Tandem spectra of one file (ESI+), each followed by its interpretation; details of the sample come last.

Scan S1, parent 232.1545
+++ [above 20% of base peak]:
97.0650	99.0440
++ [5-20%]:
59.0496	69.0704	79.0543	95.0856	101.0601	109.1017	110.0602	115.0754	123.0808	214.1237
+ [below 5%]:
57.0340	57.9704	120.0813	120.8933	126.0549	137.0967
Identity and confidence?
The ion is C11H22NO4+. RT 3.2 min.
Annotated peaks: 123.0808 C8H11O+; 115.0754 C6H11O2+; 109.1017 C8H13+; 101.0601 C5H9O2+; 99.0440 C5H7O2+; 97.0650 C6H9O+; 95.0856 C7H11+; 79.0543 C6H7+; 69.0704 C5H9+; 59.0496 C3H7O+

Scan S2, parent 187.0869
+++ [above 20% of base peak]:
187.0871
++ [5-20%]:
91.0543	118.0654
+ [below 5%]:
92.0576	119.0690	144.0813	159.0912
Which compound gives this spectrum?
C11H11N2O+; most likely C11H10N2O as [M+H]+. No structure assigned. RT 3.3 min.
Candidates for C11H10N2O [M+H]+, with the chance of each: 4-benzylidene-2-methyl-1H-imidazol-5-one, CC1=NC(=Cc2ccccc2)C(=O)N1 0.28; none of these 0.72
Annotated peaks: 187.0871 precursor; 159.0912 C10H11N2+ (loss of CO); 144.0813 C10H10N+ (loss of HNCO); 118.0654 C8H8N+ (loss of C3H3NO); 91.0543 C7H7+ (loss of C4H4N2O)

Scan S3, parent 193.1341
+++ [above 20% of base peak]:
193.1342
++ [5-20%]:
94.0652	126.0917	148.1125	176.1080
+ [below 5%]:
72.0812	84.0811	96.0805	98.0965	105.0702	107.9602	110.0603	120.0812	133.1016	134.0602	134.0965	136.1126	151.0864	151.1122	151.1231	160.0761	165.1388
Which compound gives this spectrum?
Best ion formula, uncertain: C11H17N2O+. RT 3.3 min.
Annotated peaks: 193.1342 precursor; 176.1080 C11H14NO+ (loss of NH3); 165.1388 C10H17N2+ (loss of CO); 151.1231 C9H15N2+ (loss of C2H2O); 151.1122 C10H15O+ (loss of CH2N2); 151.0864 C8H11N2O+ (loss of C3H6); 148.1125 C10H14N+ (loss of CH3NO); 136.1126 C9H14N+ (loss of C2H3NO); 134.0965 C9H12N+ (loss of C2H5NO); 134.0602 C8H8NO+ (loss of C3H9N); 133.1016 C10H13+ (loss of CH4N2O); 126.0917 C7H12NO+ (loss of C4H5N); 120.0812 C8H10N+ (loss of C3H7NO); 110.0603 C6H8NO+ (loss of C5H9N); 105.0702 C8H9+ (loss of C3H8N2O); 98.0965 C6H12N+ (loss of C5H5NO); 96.0805 C6H10N+ (loss of C5H7NO); 94.0652 C6H8N+ (loss of C5H9NO); 84.0811 C5H10N+; 72.0812 C4H10N+

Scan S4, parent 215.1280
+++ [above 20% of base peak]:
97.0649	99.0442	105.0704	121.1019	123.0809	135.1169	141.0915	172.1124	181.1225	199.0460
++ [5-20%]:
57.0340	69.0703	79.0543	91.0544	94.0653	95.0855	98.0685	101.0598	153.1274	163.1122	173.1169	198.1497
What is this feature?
The ion is C11H19O4+. RT 3.3 min.
Annotated peaks: 153.1274 C10H17O+ (loss of CH2O3); 141.0915 C8H13O2+ (loss of C3H6O2); 135.1169 C10H15+ (loss of CH4O4); 123.0809 C8H11O+ (loss of C3H8O3); 121.1019 C9H13+ (loss of C2H6O4); 105.0704 C8H9+; 101.0598 C5H9O2+; 99.0442 C5H7O2+; 97.0649 C6H9O+; 95.0855 C7H11+; 91.0544 C7H7+; 79.0543 C6H7+; 69.0703 C5H9+; 57.0340 C3H5O+

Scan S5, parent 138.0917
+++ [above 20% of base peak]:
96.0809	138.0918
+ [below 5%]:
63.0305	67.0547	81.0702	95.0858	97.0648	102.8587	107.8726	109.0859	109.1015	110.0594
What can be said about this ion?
C8H12NO+; most likely C8H11NO as [M+H]+. No structure assigned. RT 3.3 min.
Candidates for C8H11NO [M+H]+, with the chance of each: 2-Acetyl-1-ethylpyrrole, CCn1cccc1C(C)=O 0.17; none of these 0.83
Annotated peaks: 138.0918 precursor; 97.0648 C6H9O+ (loss of C2H3N); 96.0809 C6H10N+ (loss of C2H2O); 95.0858 C7H11+ (loss of HNCO); 81.0702 C6H9+ (loss of C2H3NO)

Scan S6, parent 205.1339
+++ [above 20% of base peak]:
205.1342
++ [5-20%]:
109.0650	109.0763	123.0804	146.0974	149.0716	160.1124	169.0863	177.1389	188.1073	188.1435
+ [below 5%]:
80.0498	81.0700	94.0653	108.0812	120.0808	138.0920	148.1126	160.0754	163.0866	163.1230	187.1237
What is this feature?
The ion is C12H17N2O+. RT 3.4 min.
Annotated peaks: 205.1342 precursor; 188.1073 C12H14NO+ (loss of NH3); 187.1237 C12H15N2+ (loss of H2O); 177.1389 C11H17N2+ (loss of CO); 163.1230 C10H15N2+ (loss of C2H2O); 163.0866 C9H11N2O+ (loss of C3H6); 160.1124 C11H14N+ (loss of CH3NO); 160.0754 C10H10NO+ (loss of C2H7N); 149.0716 C8H9N2O+ (loss of C4H8); 148.1126 C10H14N+ (loss of C2H3NO); 146.0974 C10H12N+ (loss of C2H5NO); 138.0920 C8H12NO+ (loss of C4H5N); 123.0804 C8H11O+ (loss of C4H6N2); 120.0808 C8H10N+ (loss of C4H7NO); 109.0763 C6H9N2+ (loss of C6H8O); 109.0650 C7H9O+ (loss of C5H8N2); 108.0812 C7H10N+ (loss of C5H7NO); 94.0653 C6H8N+; 81.0700 C6H9+; 80.0498 C5H6N+

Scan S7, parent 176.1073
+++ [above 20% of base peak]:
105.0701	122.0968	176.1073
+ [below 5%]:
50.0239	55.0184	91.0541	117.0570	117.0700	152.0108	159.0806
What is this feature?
The ion is C11H14NO+. RT 3.3 min.
Annotated peaks: 176.1073 precursor; 159.0806 C11H11O+ (loss of NH3); 122.0968 C8H12N+ (loss of C3H2O); 105.0701 C8H9+ (loss of C3H5NO); 55.0184 C3H3O+

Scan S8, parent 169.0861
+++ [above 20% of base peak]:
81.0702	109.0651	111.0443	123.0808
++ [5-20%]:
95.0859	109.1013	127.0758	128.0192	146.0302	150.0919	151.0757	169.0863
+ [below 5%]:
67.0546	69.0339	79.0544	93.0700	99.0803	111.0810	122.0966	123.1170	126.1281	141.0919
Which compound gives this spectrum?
The ion is C9H13O3+. RT 3.3 min.
Annotated peaks: 169.0863 precursor; 151.0757 C9H11O2+ (loss of H2O); 127.0758 C7H11O2+ (loss of C2H2O); 123.0808 C8H11O+ (loss of CH2O2); 111.0443 C6H7O2+ (loss of C3H6O); 109.0651 C7H9O+ (loss of C2H4O2); 99.0803 C6H11O+ (loss of C3H2O2); 95.0859 C7H11+ (loss of C2H2O3); 93.0700 C7H9+ (loss of C2H4O3); 81.0702 C6H9+ (loss of C3H4O3); 79.0544 C6H7+ (loss of C3H6O3); 69.0339 C4H5O+

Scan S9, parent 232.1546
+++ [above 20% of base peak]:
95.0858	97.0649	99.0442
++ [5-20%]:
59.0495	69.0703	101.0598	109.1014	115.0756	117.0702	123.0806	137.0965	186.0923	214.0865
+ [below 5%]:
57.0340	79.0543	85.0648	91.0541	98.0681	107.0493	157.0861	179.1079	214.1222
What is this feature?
C11H22NO4+; most likely C11H18O4 as [M+NH4]+. No structure assigned. RT 3.3 min.
Annotated peaks: 179.1079 C11H15O2+ (loss of 2 H2O + NH3); 157.0861 C8H13O3+ (loss of C3H9NO); 137.0965 C9H13O+ (loss of C2H9NO3); 123.0806 C8H11O+; 117.0702 C9H9+; 115.0756 C6H11O2+; 109.1014 C8H13+; 107.0493 C7H7O+; 101.0598 C5H9O2+; 99.0442 C5H7O2+; 97.0649 C6H9O+; 95.0858 C7H11+; 91.0541 C7H7+; 79.0543 C6H7+; 69.0703 C5H9+; 59.0495 C3H7O+; 57.0340 C3H5O+

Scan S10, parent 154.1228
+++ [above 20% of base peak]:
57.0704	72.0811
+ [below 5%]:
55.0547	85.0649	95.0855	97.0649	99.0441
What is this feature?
The ion is C9H16NO+. RT 3.2 min.
Annotated peaks: 97.0649 C6H9O+ (loss of C3H7N); 72.0811 C4H10N+ (loss of C5H6O); 57.0704 C4H9+ (loss of C5H7NO)

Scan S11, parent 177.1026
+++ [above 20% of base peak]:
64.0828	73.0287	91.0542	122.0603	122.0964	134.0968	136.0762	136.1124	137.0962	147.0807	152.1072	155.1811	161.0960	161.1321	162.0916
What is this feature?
The ion is C10H13N2O+. RT 3.3 min.
Annotated peaks: 137.0962 C9H13O+ (loss of CN2); 136.0762 C8H10NO+ (loss of C2H3N); 134.0968 C9H12N+ (loss of HNCO); 122.0964 C8H12N+ (loss of C2HNO); 122.0603 C7H8NO+ (loss of C3H5N); 91.0542 C7H7+ (loss of C3H6N2O)

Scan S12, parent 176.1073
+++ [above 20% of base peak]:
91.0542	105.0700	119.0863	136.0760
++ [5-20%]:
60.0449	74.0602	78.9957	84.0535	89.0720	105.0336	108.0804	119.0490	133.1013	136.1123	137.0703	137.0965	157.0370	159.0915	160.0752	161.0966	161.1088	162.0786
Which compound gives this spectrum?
The ion is C11H14NO+. RT 3.2 min.
Annotated peaks: 160.0752 C10H10NO+ (loss of CH4); 137.0965 C9H13O+ (loss of C2HN); 136.0760 C8H10NO+ (loss of C3H4); 133.1013 C10H13+ (loss of HNCO); 119.0863 C9H11+ (loss of C2H3NO); 119.0490 C8H7O+ (loss of C3H7N); 108.0804 C7H10N+ (loss of C4H4O); 105.0700 C8H9+ (loss of C3H5NO); 105.0336 C7H5O+ (loss of C4H9N); 91.0542 C7H7+ (loss of C4H7NO); 74.0602 C3H8NO+; 60.0449 C2H6NO+

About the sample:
Source: Homo sapiens
MS platform: Q Exactive
Treatment: hydrogen peroxide bleaching
Material: tooth crown (enamel and dentin)
Method: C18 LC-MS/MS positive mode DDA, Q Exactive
Title: phase 3 300 human teeth samples
